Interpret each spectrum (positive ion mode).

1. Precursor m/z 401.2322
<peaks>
81.070 = 13 "C6H9+"
93.070 = 17 "C7H9+"
95.050 = 25 "C6H7O+"
107.086 = 21 "C8H11+"
111.081 = 14 "C7H11O+"
119.086 = 14 "C9H11+"
121.065 = 19 "C8H9O+"
121.101 = 22
123.081 = 13
123.117 = 40 "C9H15+"
131.086 = 16 "C10H11+"
133.101 = 13
135.080 = 16
149.060 = 100 "C9H9O2+"
149.096 = 40
153.091 = 36 "C9H13O2+"
171.117 = 16 "C13H15+"
183.117 = 17 "C14H15+"
189.127 = 19 "C13H17O+"
201.127 = 14 "C14H17O+"
205.122 = 78 "C13H17O2+ (loss of C11H16O3)"
285.185 = 15 "C19H25O2+ (loss of C5H8O3)"
</peaks>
Composition C24H33O5+; not identified further. Eluted at 468 s.

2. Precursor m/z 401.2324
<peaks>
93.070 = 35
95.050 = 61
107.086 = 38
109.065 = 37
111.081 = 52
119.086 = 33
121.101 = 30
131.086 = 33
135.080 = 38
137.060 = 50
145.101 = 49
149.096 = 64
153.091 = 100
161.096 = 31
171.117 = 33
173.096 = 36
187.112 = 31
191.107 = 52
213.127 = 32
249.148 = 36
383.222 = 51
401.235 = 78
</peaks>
Unassigned. Eluted at 462 s.

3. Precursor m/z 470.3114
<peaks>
83.050 = 13 "C5H7O+"
83.086 = 11 "C6H11+"
85.065 = 5 "C5H9O+"
93.070 = 47 "C7H9+"
95.049 = 100 "C6H7O+"
95.086 = 6 "C7H11+"
99.044 = 6 "C5H7O2+"
107.086 = 10 "C8H11+"
109.065 = 13 "C7H9O+"
109.101 = 5 "C8H13+"
111.081 = 18 "C7H11O+"
113.060 = 17 "C6H9O2+"
119.086 = 5 "C9H11+"
121.101 = 5
123.081 = 5
135.080 = 91
147.117 = 5 "C11H15+"
153.091 = 46 "C9H13O2+"
165.127 = 35 "C11H17O+"
171.102 = 10 "C9H15O3+"
231.174 = 6 "C16H23O+"
265.180 = 5 "C16H25O3+"
</peaks>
Composition C25H44NO7+; not identified further. Eluted at 460 s.

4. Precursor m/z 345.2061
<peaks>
83.050 = 26 "C5H7O+"
93.070 = 22 "C7H9+"
95.050 = 40 "C6H7O+"
105.070 = 12 "C8H9+"
107.049 = 15 "C7H7O+"
107.086 = 13 "C8H11+"
109.065 = 12 "C7H9O+"
119.086 = 16 "C9H11+"
121.101 = 49
123.044 = 18 "C7H7O2+"
145.101 = 17
149.096 = 34
157.101 = 12 "C12H13+ (loss of C9H16O4)"
159.080 = 15 "C11H11O+ (loss of C10H18O3)"
167.107 = 100 "C10H15O2+ (loss of C11H14O2)"
171.117 = 12 "C13H15+ (loss of C8H14O4)"
173.132 = 12 "C13H17+ (loss of C8H12O4)"
215.143 = 12 "C15H19O+ (loss of C6H10O3)"
233.153 = 30 "C15H21O2+ (loss of C6H8O2)"
301.179 = 14 "C19H25O3+ (loss of C2H4O)"
327.195 = 19 "C21H27O3+ (loss of H2O)"
345.205 = 35 "C21H29O4+ (precursor)"
</peaks>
Composition C21H29O4+; not identified further. Eluted at 461 s.

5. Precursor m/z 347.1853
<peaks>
81.070 = 54 "C6H9+"
83.050 = 39 "C5H7O+"
93.070 = 39 "C7H9+"
95.050 = 24 "C6H7O+"
101.060 = 32 "C5H9O2+"
107.086 = 47 "C8H11+"
109.065 = 33 "C7H9O+"
119.086 = 25 "C9H11+"
121.065 = 100 "C8H9O+"
121.101 = 27
135.080 = 32
137.060 = 28 "C8H9O2+"
151.075 = 29 "C9H11O2+ (loss of C11H16O3)"
163.112 = 44 "C11H15O+ (loss of C9H12O4)"
187.112 = 24 "C13H15O+ (loss of C7H12O4)"
205.122 = 70 "C13H17O2+ (loss of C7H10O3)"
237.111 = 36
269.153 = 31 "C18H21O2+ (loss of C2H6O3)"
297.149 = 35 "C19H21O3+ (loss of CH6O2)"
315.195 = 26
329.174 = 29
347.184 = 40 "C20H27O5+ (precursor)"
</peaks>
Composition C20H27O5+; not identified further. Eluted at 461 s.

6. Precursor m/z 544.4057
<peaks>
81.070 = 2
87.081 = 3
89.060 = 2
95.050 = 4 "C6H7O+"
97.065 = 3
99.081 = 4
101.060 = 15 "C5H9O2+"
101.097 = 4 "C6H13O+"
103.076 = 100 "C5H11O2+"
109.065 = 2
115.076 = 14 "C6H11O2+"
117.055 = 4 "C5H9O3+"
117.091 = 56 "C6H13O2+"
131.070 = 10 "C6H11O3+"
149.096 = 2
161.117 = 47 "C8H17O3+"
167.107 = 3
175.133 = 20 "C9H19O3+"
219.159 = 18 "C11H23O4+"
233.175 = 7 "C12H25O4+"
277.201 = 4 "C14H29O5+"
527.379 = 4
</peaks>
Likely formula C26H54O10 ([M+NH4]+, ion C26H58NO10+). Eluted at 467 s.
Candidates for C26H54O10 [M+NH4]+, with the chance of each: CC(O)COC(C)COC(C)COC(C)COC(C)COC(C)COC(C)COC(C)COCCO (in silico), p=15% | CCOCC(O)COC(C)COC(C)COC(C)COC(C)COC(C)COC(C)COC(C)CO, p=5% | CC(CO)OCC(C)OCC(C)OCC(C)OCC(C)OCC(C)OCC(C)OCC(C)OCCO (in silico), p=5% | none of these, p=75%

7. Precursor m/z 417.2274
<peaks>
83.050 = 46 "C5H7O+"
93.070 = 48 "C7H9+"
95.050 = 100 "C6H7O+"
99.045 = 40 "C5H7O2+"
105.070 = 36 "C8H9+"
107.086 = 53 "C8H11+"
109.065 = 40 "C7H9O+"
119.086 = 63 "C9H11+"
121.065 = 58 "C8H9O+"
121.101 = 51
123.081 = 35
131.086 = 36 "C10H11+"
133.101 = 62
135.081 = 54
145.101 = 49
147.080 = 35 "C10H11O+"
149.096 = 56
153.091 = 60 "C9H13O2+"
159.117 = 39 "C12H15+"
167.107 = 46 "C10H15O2+"
173.096 = 36 "C12H13O+"
205.122 = 48 "C13H17O2+"
</peaks>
Likely formula C24H32O6 ([M+H]+, ion C24H33O6+). Eluted at 460 s.

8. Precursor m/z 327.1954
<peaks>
83.050 = 21 "C5H7O+"
93.070 = 18 "C7H9+"
95.050 = 24 "C6H7O+"
107.086 = 16 "C8H11+"
119.086 = 17 "C9H11+"
121.101 = 29
123.044 = 27 "C7H7O2+"
145.101 = 18
149.096 = 52
159.080 = 23 "C11H11O+ (loss of C10H16O2)"
167.107 = 17 "C10H15O2+ (loss of C11H12O)"
207.117 = 29 "C16H15+ (loss of C5H12O3)"
209.133 = 25 "C16H17+ (loss of C5H10O3)"
211.112 = 17 "C15H15O+ (loss of C6H12O2)"
215.143 = 19 "C15H19O+ (loss of C6H8O2)"
225.127 = 32 "C16H17O+ (loss of C5H10O2)"
229.122 = 17 "C15H17O2+ (loss of C6H10O)"
233.133 = 17 "C18H17+ (loss of C3H10O3)"
251.143 = 22 "C18H19O+ (loss of C3H8O2)"
291.174 = 48 "C21H23O+ (loss of 2 H2O)"
309.184 = 36
327.195 = 100 "C21H27O3+ (precursor)"
</peaks>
Composition C21H27O3+; not identified further. Eluted at 462 s.

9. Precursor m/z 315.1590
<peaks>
83.050 = 37 "C5H7O+"
93.070 = 29 "C7H9+"
121.065 = 100 "C8H9O+ (loss of C11H14O3)"
127.075 = 30 "C7H11O2+ (loss of C12H12O2)"
135.080 = 32
137.023 = 31 "C7H5O3+ (loss of C12H18O)"
137.060 = 38 "C8H9O2+ (loss of C11H14O2)"
149.096 = 44
157.101 = 34 "C12H13+ (loss of C7H10O4)"
159.117 = 31 "C12H15+ (loss of C7H8O4)"
163.112 = 89 "C11H15O+ (loss of C8H8O3)"
171.117 = 31 "C13H15+ (loss of C6H8O4)"
177.091 = 27 "C11H13O2+ (loss of C8H10O2)"
185.096 = 32 "C13H13O+ (loss of C6H10O3)"
187.112 = 33 "C13H15O+ (loss of C6H8O3)"
199.112 = 30 "C14H15O+ (loss of C5H8O3)"
203.106 = 32 "C13H15O2+ (loss of C6H8O2)"
205.122 = 69 "C13H17O2+ (loss of C6H6O2)"
213.091 = 29 "C14H13O2+ (loss of C5H10O2)"
269.153 = 49 "C18H21O2+ (loss of CH2O2)"
297.148 = 73 "C19H21O3+ (loss of H2O)"
315.158 = 56 "C19H23O4+ (precursor)"
</peaks>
Composition C19H23O4+; not identified further. Eluted at 460 s.

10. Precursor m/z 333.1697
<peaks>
83.050 = 50 "C5H7O+"
93.070 = 33 "C7H9+"
95.050 = 46 "C6H7O+"
105.070 = 45 "C8H9+"
107.086 = 42 "C8H11+"
109.065 = 38 "C7H9O+"
119.086 = 44 "C9H11+"
121.101 = 43
133.101 = 34
135.080 = 39
137.096 = 38 "C9H13O+ (loss of C10H12O4)"
147.080 = 54 "C10H11O+ (loss of C9H14O4)"
149.060 = 100 "C9H9O2+ (loss of C10H16O3)"
149.096 = 58
153.091 = 43 "C9H13O2+ (loss of C10H12O3)"
157.101 = 54 "C12H13+ (loss of C7H12O5)"
161.096 = 39 "C11H13O+ (loss of C8H12O4)"
175.112 = 34 "C12H15O+ (loss of C7H10O4)"
179.106 = 43 "C11H15O2+ (loss of C8H10O3)"
205.122 = 54 "C13H17O2+ (loss of C6H8O3)"
315.195 = 34
333.169 = 75 "C19H25O5+ (precursor)"
</peaks>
Composition C19H25O5+; not identified further. Eluted at 458 s.

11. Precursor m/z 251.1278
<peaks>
107.086 = 7 "C8H11+ (loss of C6H8O4)"
109.065 = 5 "C7H9O+ (loss of C7H10O3)"
121.101 = 6
123.081 = 5
131.086 = 7 "C10H11+ (loss of C4H8O4)"
135.080 = 8
145.101 = 8
147.080 = 8 "C10H11O+ (loss of C4H8O3)"
149.096 = 24
159.080 = 11 "C11H11O+ (loss of C3H8O3)"
163.112 = 10 "C11H15O+ (loss of C3H4O3)"
173.096 = 13 "C12H13O+ (loss of C2H6O3)"
175.112 = 6 "C12H15O+ (loss of C2H4O3)"
177.091 = 64 "C11H13O2+ (loss of C3H6O2)"
191.107 = 28 "C12H15O2+ (loss of C2H4O2)"
201.091 = 12 "C13H13O2+ (loss of CH6O2)"
205.122 = 16 "C13H17O2+ (loss of CH2O2)"
209.117 = 15 "C12H17O3+ (loss of C2H2O)"
219.101 = 10 "C13H15O3+ (loss of CH4O)"
233.117 = 10 "C14H17O3+ (loss of H2O)"
233.153 = 7
251.127 = 100 "C14H19O4+ (precursor)"
</peaks>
Composition C14H19O4+; not identified further. Eluted at 467 s.

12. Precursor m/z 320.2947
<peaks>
91.055 = 35 "C7H7+"
212.237 = 1
228.232 = 22 "C14H30NO+ (loss of C7H8)"
320.295 = 100 "C21H38NO+ (precursor)"
</peaks>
Composition C21H38NO+; not identified further. Class: Benzene and substituted derivatives. Eluted at 463 s.
Candidates for C21H38NO [M]+, with the chance of each: benzyl-(2-hydroxydodecyl)-dimethylazanium, CCCCCCCCCCC(O)C[N+](C)(C)Cc1ccccc1, p=18% | benzyl-(12-hydroxydodecyl)-dimethylazanium, C[N+](C)(CCCCCCCCCCCCO)Cc1ccccc1, p=12% | benzyl-(11-hydroxydodecyl)-dimethylazanium, CC(O)CCCCCCCCCC[N+](C)(C)Cc1ccccc1, p=5% | none of these, p=65%

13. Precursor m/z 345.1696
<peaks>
79.055 = 37 "C6H7+"
81.070 = 19 "C6H9+"
83.050 = 32 "C5H7O+"
93.070 = 21 "C7H9+"
95.049 = 32 "C6H7O+"
107.049 = 100 "C7H7O+"
107.086 = 23 "C8H11+"
109.065 = 17 "C7H9O+"
119.086 = 16 "C9H11+"
121.101 = 38
145.101 = 15
149.096 = 29
159.080 = 16 "C11H11O+ (loss of C9H14O4)"
163.075 = 21 "C10H11O2+ (loss of C10H14O3)"
167.106 = 65 "C10H15O2+ (loss of C10H10O3)"
200.082 = 27
215.163 = 17
230.186 = 31
233.153 = 18 "C15H21O2+ (loss of C5H4O3)"
237.111 = 15
327.160 = 21
345.172 = 58 "C20H25O5+ (precursor)"
</peaks>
Composition C20H25O5+; not identified further. Eluted at 464 s.

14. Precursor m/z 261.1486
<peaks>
83.050 = 25 "C5H7O+ (loss of C11H14O2)"
125.060 = 29 "C7H9O2+ (loss of C9H12O)"
133.101 = 22
135.080 = 25
137.096 = 46 "C9H13O+ (loss of C7H8O2)"
143.086 = 24 "C11H11+ (loss of C5H10O3)"
149.096 = 23
159.081 = 37 "C11H11O+ (loss of C5H10O2)"
159.117 = 22 "C12H15+ (loss of C4H6O3)"
161.096 = 37 "C11H13O+ (loss of C5H8O2)"
167.107 = 30 "C10H15O2+ (loss of C6H6O)"
173.096 = 25 "C12H13O+ (loss of C4H8O2)"
174.103 = 41
177.092 = 22 "C11H13O2+ (loss of C5H8O)"
200.082 = 44
201.127 = 41 "C14H17O+ (loss of C2H4O2)"
203.107 = 27 "C13H15O2+ (loss of C3H6O)"
205.086 = 24 "C12H13O3+ (loss of C4H8)"
215.143 = 42 "C15H19O+ (loss of CH2O2)"
219.138 = 26 "C14H19O2+ (loss of C2H2O)"
243.138 = 44 "C16H19O2+ (loss of H2O)"
261.148 = 100 "C16H21O3+ (precursor)"
</peaks>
Composition C16H21O3+; not identified further. Eluted at 462 s.

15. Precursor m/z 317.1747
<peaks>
83.050 = 23 "C5H7O+"
107.086 = 18 "C8H11+"
119.086 = 25 "C9H11+ (loss of C10H14O4)"
121.065 = 27 "C8H9O+ (loss of C11H16O3)"
135.080 = 26
147.080 = 100 "C10H11O+ (loss of C9H14O3)"
153.091 = 20 "C9H13O2+ (loss of C10H12O2)"
159.117 = 21 "C12H15+ (loss of C7H10O4)"
161.096 = 17 "C11H13O+ (loss of C8H12O3)"
163.075 = 27 "C10H11O2+ (loss of C9H14O2)"
165.091 = 45 "C10H13O2+ (loss of C9H12O2)"
173.096 = 27 "C12H13O+ (loss of C7H12O3)"
187.112 = 55 "C13H15O+ (loss of C6H10O3)"
205.122 = 22 "C13H17O2+ (loss of C6H8O2)"
211.112 = 24 "C15H15O+ (loss of C4H10O3)"
215.107 = 27 "C14H15O2+ (loss of C5H10O2)"
239.143 = 30 "C17H19O+ (loss of C2H6O3)"
253.158 = 28 "C18H21O+ (loss of CH2O2 + H2O)"
271.169 = 18 "C18H23O2+ (loss of CH2O2)"
281.153 = 35 "C19H21O2+ (loss of 2 H2O)"
299.164 = 43 "C19H23O3+ (loss of H2O)"
317.174 = 31 "C19H25O4+ (precursor)"
</peaks>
Composition C19H25O4+; not identified further. Eluted at 465 s.

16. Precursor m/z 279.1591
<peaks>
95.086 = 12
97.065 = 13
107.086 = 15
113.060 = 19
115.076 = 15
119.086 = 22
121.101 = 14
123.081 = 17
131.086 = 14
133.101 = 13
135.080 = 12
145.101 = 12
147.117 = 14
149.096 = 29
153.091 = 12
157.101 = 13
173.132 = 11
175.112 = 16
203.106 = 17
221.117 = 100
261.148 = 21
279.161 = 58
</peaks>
No confident match or formula. Eluted at 467 s.

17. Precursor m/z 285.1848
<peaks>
95.050 = 35 "C6H7O+ (loss of C13H18O)"
115.076 = 11 "C6H11O2+ (loss of C13H14)"
119.086 = 18 "C9H11+ (loss of C10H14O2)"
121.101 = 10
123.081 = 15
131.085 = 16 "C10H11+ (loss of C9H14O2)"
133.101 = 18
145.101 = 11
149.096 = 20
157.101 = 13 "C12H13+ (loss of C7H12O2)"
159.117 = 14 "C12H15+ (loss of C7H10O2)"
171.117 = 30 "C13H15+ (loss of C6H10O2)"
173.132 = 18 "C13H17+ (loss of C6H8O2)"
183.117 = 53 "C14H15+ (loss of C5H10O2)"
189.127 = 17 "C13H17O+ (loss of C6H8O)"
197.132 = 28 "C15H17+ (loss of C4H8O2)"
201.127 = 22 "C14H17O+ (loss of C5H8O)"
225.164 = 10 "C17H21+ (loss of C2H4O2)"
239.179 = 21 "C18H23+ (loss of CH2O2)"
257.189 = 11 "C18H25O+ (loss of CO)"
267.174 = 19 "C19H23O+ (loss of H2O)"
285.184 = 100 "C19H25O2+ (precursor)"
</peaks>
Composition C19H25O2+; not identified further. Eluted at 464 s.

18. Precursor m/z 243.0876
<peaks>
99.044 = 1
109.101 = 1
123.117 = 1
145.076 = 1
151.112 = 1
169.122 = 5
172.087 = 17 "C10H10N3+ (loss of C2HNO2)"
174.103 = 1
183.117 = 1
190.097 = 1
197.133 = 1
198.066 = 3 "C11H8N3O+ (loss of CH3NO)"
200.082 = 5 "C11H10N3O+ (loss of HNCO)"
201.127 = 1
216.077 = 16 "C11H10N3O2+ (loss of HCN)"
218.092 = 1
225.148 = 1
243.087 = 100 "C12H11N4O2+ (precursor)"
</peaks>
[M+H]+, C12H10N4O2, Cc1cc2nc3[nH]c(=O)[nH]c(=O)c3nc2cc1C, lumichrome [level 2] No standard was run, so an isomer is possible. Belongs to Pteridines and derivatives. Eluted at 460 s.

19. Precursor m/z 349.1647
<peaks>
83.050 = 61 "C5H7O+"
95.050 = 49 "C6H7O+"
95.086 = 31 "C7H11+"
97.065 = 35 "C6H9O+"
107.086 = 60 "C8H11+"
109.065 = 44 "C7H9O+"
109.101 = 27 "C8H13+"
119.086 = 32 "C9H11+"
123.081 = 45
135.080 = 100
147.080 = 32 "C10H11O+"
149.096 = 29
151.075 = 43 "C9H11O2+ (loss of C10H14O4)"
161.096 = 29 "C11H13O+ (loss of C8H12O5)"
163.075 = 70 "C10H11O2+ (loss of C9H14O4)"
177.091 = 27 "C11H13O2+ (loss of C8H12O4)"
201.127 = 30 "C14H17O+ (loss of C5H8O5)"
217.122 = 42 "C14H17O2+ (loss of C5H8O4)"
287.164 = 28 "C18H23O3+ (loss of CH2O3)"
331.153 = 31
331.190 = 26
349.163 = 30 "C19H25O6+ (precursor)"
</peaks>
Likely formula C19H24O6 ([M+H]+, ion C19H25O6+). Eluted at 458 s.

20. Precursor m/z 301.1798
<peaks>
83.050 = 18 "C5H7O+"
93.070 = 32 "C7H9+"
95.050 = 39 "C6H7O+"
107.086 = 27 "C8H11+ (loss of C11H14O3)"
109.065 = 17 "C7H9O+ (loss of C12H16O2)"
111.081 = 36 "C7H11O+ (loss of C12H14O2)"
119.086 = 21 "C9H11+ (loss of C10H14O3)"
121.065 = 32 "C8H9O+ (loss of C11H16O2)"
121.101 = 38
125.096 = 13 "C8H13O+ (loss of C11H12O2)"
131.086 = 24 "C10H11+ (loss of C9H14O3)"
135.080 = 35
147.080 = 45 "C10H11O+ (loss of C9H14O2)"
149.096 = 98
153.091 = 100 "C9H13O2+ (loss of C10H12O)"
157.101 = 13 "C12H13+ (loss of C7H12O3)"
171.117 = 17 "C13H15+ (loss of C6H10O3)"
199.112 = 25 "C14H15O+ (loss of C5H10O2)"
205.122 = 23 "C13H17O2+ (loss of C6H8O)"
213.127 = 18 "C15H17O+ (loss of C4H8O2)"
283.169 = 18 "C19H23O2+ (loss of H2O)"
301.179 = 93 "C19H25O3+ (precursor)"
</peaks>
Composition C19H25O3+; not identified further. Eluted at 457 s.

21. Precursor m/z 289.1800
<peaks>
83.050 = 13 "C5H7O+"
93.070 = 31 "C7H9+ (loss of C11H16O3)"
95.086 = 43 "C7H11+ (loss of C11H14O3)"
107.086 = 20 "C8H11+ (loss of C10H14O3)"
109.065 = 16 "C7H9O+ (loss of C11H16O2)"
111.080 = 30 "C7H11O+ (loss of C11H14O2)"
119.086 = 19 "C9H11+ (loss of C9H14O3)"
121.065 = 45 "C8H9O+ (loss of C10H16O2)"
135.080 = 80
137.096 = 100 "C9H13O+ (loss of C9H12O2)"
145.101 = 21
153.091 = 54 "C9H13O2+ (loss of C9H12O)"
159.116 = 15 "C12H15+ (loss of C6H10O3)"
163.111 = 15 "C11H15O+ (loss of C7H10O2)"
185.132 = 19 "C14H17+ (loss of C4H8O3)"
187.111 = 17 "C13H15O+ (loss of C5H10O2)"
205.122 = 36 "C13H17O2+ (loss of C5H8O)"
211.148 = 17 "C16H19+ (loss of C2H6O3)"
229.158 = 19 "C16H21O+ (loss of C2H4O2)"
231.137 = 21 "C15H19O2+ (loss of C3H6O)"
271.168 = 18
289.179 = 41 "C18H25O3+ (precursor)"
</peaks>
Composition C18H25O3+; not identified further. Eluted at 459 s.

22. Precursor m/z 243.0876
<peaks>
145.076 = 1
169.122 = 1
170.071 = 1
172.087 = 17 "C10H10N3+ (loss of C2HNO2)"
190.097 = 1
198.066 = 3 "C11H8N3O+ (loss of CH3NO)"
200.082 = 5 "C11H10N3O+ (loss of HNCO)"
216.077 = 16 "C11H10N3O2+ (loss of HCN)"
218.092 = 1
243.087 = 100 "C12H11N4O2+ (precursor)"
</peaks>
[M+H]+, C12H10N4O2, Cc1cc2nc3[nH]c(=O)[nH]c(=O)c3nc2cc1C, lumichrome [level 2] Stereochemistry is not determined. Belongs to Organoheterocyclic compounds > Pteridines and derivatives. Eluted at 466 s.

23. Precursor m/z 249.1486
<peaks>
83.050 = 8 "C5H7O+ (loss of C10H14O2)"
95.050 = 65 "C6H7O+ (loss of C9H14O2)"
107.086 = 8 "C8H11+ (loss of C7H10O3)"
111.081 = 9 "C7H11O+ (loss of C8H10O2)"
119.086 = 13 "C9H11+ (loss of C6H10O3)"
123.081 = 10
145.101 = 8
147.080 = 8 "C10H11O+ (loss of C5H10O2)"
153.091 = 8 "C9H13O2+ (loss of C6H8O)"
161.096 = 11 "C11H13O+ (loss of C4H8O2)"
165.055 = 11 "C9H9O3+ (loss of C6H12)"
165.091 = 9 "C10H13O2+ (loss of C5H8O)"
175.075 = 7 "C11H11O2+ (loss of C4H10O)"
175.112 = 10 "C12H15O+ (loss of C3H6O2)"
189.127 = 10 "C13H17O+ (loss of C2H4O2)"
191.107 = 8 "C12H15O2+ (loss of C3H6O)"
203.106 = 22 "C13H15O2+ (loss of C2H6O)"
203.143 = 10 "C14H19O+ (loss of CH2O2)"
207.138 = 9 "C13H19O2+ (loss of C2H2O)"
221.117 = 8 "C13H17O3+ (loss of C2H4)"
231.138 = 16 "C15H19O2+ (loss of H2O)"
249.148 = 100 "C15H21O3+ (precursor)"
</peaks>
Likely formula C15H20O3 ([M+H]+, ion C15H21O3+). Eluted at 457 s.

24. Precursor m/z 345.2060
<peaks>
83.050 = 14 "C5H7O+"
93.070 = 6 "C7H9+"
95.050 = 8 "C6H7O+"
107.086 = 8 "C8H11+"
109.065 = 6 "C7H9O+"
119.086 = 9 "C9H11+"
121.101 = 14
131.086 = 6 "C10H11+"
137.060 = 9 "C8H9O2+"
141.055 = 8 "C7H9O3+"
145.101 = 8
149.096 = 8
167.107 = 28 "C10H15O2+ (loss of C11H14O2)"
171.117 = 7 "C13H15+ (loss of C8H14O4)"
173.132 = 19 "C13H17+ (loss of C8H12O4)"
181.086 = 6 "C10H13O3+ (loss of C11H16O)"
215.143 = 6 "C15H19O+ (loss of C6H10O3)"
243.138 = 8 "C16H19O2+ (loss of C5H10O2)"
271.132 = 10 "C17H19O3+ (loss of C4H10O)"
309.184 = 11 "C21H25O2+ (loss of 2 H2O)"
327.195 = 41 "C21H27O3+ (loss of H2O)"
345.205 = 100 "C21H29O4+ (precursor)"
</peaks>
Composition C21H29O4+; not identified further. Eluted at 467 s.

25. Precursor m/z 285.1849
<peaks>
95.050 = 100 "C6H7O+ (loss of C13H18O)"
107.086 = 16 "C8H11+ (loss of C11H14O2)"
109.065 = 15 "C7H9O+ (loss of C12H16O)"
119.086 = 19 "C9H11+ (loss of C10H14O2)"
121.101 = 14
123.081 = 19
131.086 = 16 "C10H11+ (loss of C9H14O2)"
133.101 = 20
135.080 = 19
145.101 = 14
149.060 = 59 "C9H9O2+ (loss of C10H16)"
149.096 = 19
163.075 = 15 "C10H11O2+ (loss of C9H14)"
171.117 = 17 "C13H15+ (loss of C6H10O2)"
175.112 = 24 "C12H15O+ (loss of C7H10O)"
183.117 = 30 "C14H15+ (loss of C5H10O2)"
189.127 = 25 "C13H17O+ (loss of C6H8O)"
190.135 = 22 "C13H18O+•"
197.132 = 18 "C15H17+ (loss of C4H8O2)"
201.127 = 19 "C14H17O+ (loss of C5H8O)"
257.128 = 19
285.184 = 71 "C19H25O2+ (precursor)"
</peaks>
Composition C19H25O2+; not identified further. Eluted at 458 s.

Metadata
Study organism: Bacillariophyta
Instrument: Q Exactive
Preparation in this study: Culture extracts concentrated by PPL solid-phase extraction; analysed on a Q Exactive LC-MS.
Extract: PPL solid-phase extraction
Project: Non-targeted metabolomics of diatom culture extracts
